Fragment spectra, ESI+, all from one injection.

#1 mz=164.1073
**++++ (over 50%)** 119.0492 [C8H7O+ (loss of C2H7N)],164.1070 [precursor]
**+++ (20 to 50%)** 87.0442,137.0598
**++ (5 to 20%)** 91.0543 [C7H7+ (loss of C3H7NO)],100.0243,122.0193,129.0549,147.0650,150.0142
ID: The ion is C10H14NO+. May be an in-source fragment. Retention time: 0.8 min.

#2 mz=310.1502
**++++ (over 50%)** 310.1501 [precursor]
**+++ (20 to 50%)** 130.0863 [C6H12NO2+],278.1235 [C11H20NO7+ (loss of CH4O)],292.1390 [C12H22NO7+ (loss of H2O)]
**++ (5 to 20%)** 87.0441 [C4H7O2+],98.0602 [C5H8NO+],111.0443 [C6H7O2+],116.0706 [C5H10NO2+],131.0703 [C6H11O3+],274.1282 [C12H20NO6+ (loss of 2 H2O)]
ID: The ion is C12H24NO8+. Class: Organooxygen compounds. Retention time: 0.8 min.

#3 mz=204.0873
**++++ (over 50%)** 126.0550 [C6H8NO2+ (loss of C2H6O3)],138.0550 [C7H8NO2+ (loss of CH6O3)]
**+++ (20 to 50%)** 84.0446 [C4H6NO+],144.0656 [C6H10NO3+ (loss of C2H4O2)]
**++ (5 to 20%)** 96.0445 [C5H6NO+],97.0285 [C5H5O2+],98.0602 [C5H8NO+],168.0658 [C8H10NO3+ (loss of 2 H2O)],186.0761 [C8H12NO4+ (loss of H2O)],204.0862 [precursor]
ID: The ion is C8H14NO5+. Class: Organooxygen compounds. May be an in-source fragment. Retention time: 0.9 min.

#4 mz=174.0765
**++++ (over 50%)** 128.0707 [C6H10NO2+ (loss of CH2O2)],132.0656 [C5H10NO3+ (loss of C2H2O)]
**+++ (20 to 50%)** 96.0445 [C5H6NO+ (loss of C2H6O3)],114.0550 [C5H8NO2+ (loss of C2H4O2)],156.0656 [C7H10NO3+ (loss of H2O)]
**++ (5 to 20%)** 84.0446 [C4H6NO+ (loss of C3H6O3)],86.0602 [C4H8NO+ (loss of C3H4O3)],126.0551 [C6H8NO2+ (loss of CH4O2)],142.0500 [C6H8NO3+ (loss of CH4O)],174.0764 [precursor]
ID: Likely formula C7H11NO4 ([M+H]+, ion C7H12NO4+). Retention time: 0.9 min.

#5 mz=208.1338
**++++ (over 50%)** 208.1331 [precursor]
**+++ (20 to 50%)** 151.0755 [C9H11O2+ (loss of C3H7N)]
**++ (5 to 20%)** 84.9598,97.0285 [C5H5O2+],99.0441 [C5H7O2+],105.0701 [C8H9+],127.0392,133.0649 [C9H9O+ (loss of C3H9NO)],159.0651,173.0808
ID: The ion is C12H18NO2+. Retention time: 0.9 min.

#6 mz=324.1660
**++++ (over 50%)** 292.1392 [C12H22NO7+ (loss of CH4O)]
**+++ (20 to 50%)** 116.0706 [C5H10NO2+],130.0863 [C6H12NO2+],274.1285 [C12H20NO6+ (loss of CH6O2)],306.1544 [C13H24NO7+ (loss of H2O)]
**++ (5 to 20%)** 85.0285 [C4H5O2+],87.0443 [C4H7O2+],94.0653 [C6H8N+],98.0599 [C5H8NO+],146.0813 [C6H12NO3+]
ID: The ion is C13H26NO8+. Class: Organooxygen compounds. Retention time: 1.0 min.

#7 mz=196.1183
**++++ (over 50%)** 75.0444 [C3H7O2+],87.0442 [C4H7O2+]
**+++ (20 to 50%)** 85.0286 [C4H5O2+],129.0547 [C6H9O3+ (loss of CH9NO2)],164.0568
**++ (5 to 20%)** 99.0441 [C5H7O2+ (loss of C2H11NO3)],101.0598 [C5H9O2+ (loss of C2H9NO3)],115.0391 [C5H7O3+ (loss of C2H11NO2)],147.0652 [C6H11O4+ (loss of CH7NO)],178.0860
ID: Likely formula C7H14O5 ([M+NH4]+, ion C7H18NO5+). Class: Organooxygen compounds. Retention time: 1.0 min.
Structure candidates for C7H14O5 [M+NH4]+, most likely first: 2-(dimethoxymethyl)oxolane-3,4-diol, COC(OC)C1OCC(O)C1O: 0.04; 5-(hydroxymethyl)-2,4-dimethoxyoxolan-3-ol, COC1OC(CO)C(OC)C1O: 0.03; 2-(hydroxymethyl)-4,5-dimethoxyoxolan-3-ol, COC1OC(CO)C(O)C1OC: 0.03; not listed: 0.90

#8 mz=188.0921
**++++ (over 50%)** 84.0446 [C4H6NO+],111.0441 [C6H7O2+ (loss of C2H7NO2)],126.0550 [C6H8NO2+ (loss of C2H6O2)],128.0707 [C6H10NO2+ (loss of C2H4O2)]
**+++ (20 to 50%)** 83.0494 [C5H7O+],85.0286 [C4H5O2+],170.0814 [C8H12NO3+ (loss of H2O)],188.0917 [precursor]
**++ (5 to 20%)** 86.0602 [C4H8NO+],110.0602 [C6H8NO+ (loss of C2H6O3)]
ID: The ion is C8H14NO4+. Class: Organooxygen compounds. Retention time: 1.0 min.

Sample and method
Source given for the study: environmental samples
Mass spectrometer: Q Exactive
Preparation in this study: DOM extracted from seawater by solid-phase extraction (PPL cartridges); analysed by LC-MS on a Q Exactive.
Extract: solid-phase extraction (PPL)
Method: Q Exactive LC-MS
Setting: coral reef
Material: coral reef seawater dissolved organic matter
Title: DOM - Curacao Coral Reef
